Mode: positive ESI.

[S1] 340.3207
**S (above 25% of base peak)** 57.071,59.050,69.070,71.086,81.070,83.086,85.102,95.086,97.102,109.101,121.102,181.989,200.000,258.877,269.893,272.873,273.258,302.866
C21H42NO2+; most likely C21H38O2 as [M+NH4]+. No structure assigned. Confidence 0.90. Retention time: 2566 s.
Assigned peaks: m/z 273.258 C20H33+ loss of CH9NO2 | m/z 121.102 C9H13+ | m/z 109.101 C8H13+ | m/z 97.102 C7H13+ | m/z 95.086 C7H11+ | m/z 85.102 C6H13+ | m/z 83.086 C6H11+ | m/z 81.070 C6H9+ | m/z 71.086 C5H11+ | m/z 69.070 C5H9+ | m/z 59.050 C3H7O+ | m/z 57.071 C4H9+

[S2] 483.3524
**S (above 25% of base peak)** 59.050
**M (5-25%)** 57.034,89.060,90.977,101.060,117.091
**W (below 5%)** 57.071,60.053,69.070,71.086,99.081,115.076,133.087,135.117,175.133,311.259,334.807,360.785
[M+H]+ of C24H50O9: PPG (8), CC(O)COC(C)COC(C)COC(C)COC(C)COC(C)COC(C)COC(C)CO, or an isomer much like it. Confidence 0.94. Retention time: 2568 s.
Candidates for C24H50O9 [M+H]+, with the chance of each: PPG (8), CC(O)COC(C)COC(C)COC(C)COC(C)COC(C)COC(C)COC(C)CO 43% | other 57%
Assigned peaks: m/z 117.091 C6H13O2+ | m/z 101.060 C5H9O2+ | m/z 89.060 C4H9O2+ | m/z 59.050 C3H7O+ | m/z 57.034 C3H5O+

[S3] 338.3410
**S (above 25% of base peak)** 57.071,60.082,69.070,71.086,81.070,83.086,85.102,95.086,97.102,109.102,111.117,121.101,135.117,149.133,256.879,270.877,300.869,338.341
The ion is C22H44NO+. Confidence 0.99. Retention time: 2574 s.
Assigned peaks: m/z 338.341 precursor | m/z 149.133 C11H17+ | m/z 135.117 C10H15+ | m/z 121.101 C9H13+ | m/z 111.117 C8H15+ | m/z 109.102 C8H13+ | m/z 97.102 C7H13+ | m/z 95.086 C7H11+ | m/z 85.102 C6H13+ | m/z 83.086 C6H11+ | m/z 81.070 C6H9+ | m/z 71.086 C5H11+ | m/z 69.070 C5H9+ | m/z 60.082 C3H10N+ | m/z 57.071 C4H9+

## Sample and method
Sample origin: Bathymodiolus gladius
Mass spectrometer: Q Exactive
Preparation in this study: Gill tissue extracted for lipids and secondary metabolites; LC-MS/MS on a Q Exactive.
Material: gill tissue
Project: Bathymodiolus comp
Repository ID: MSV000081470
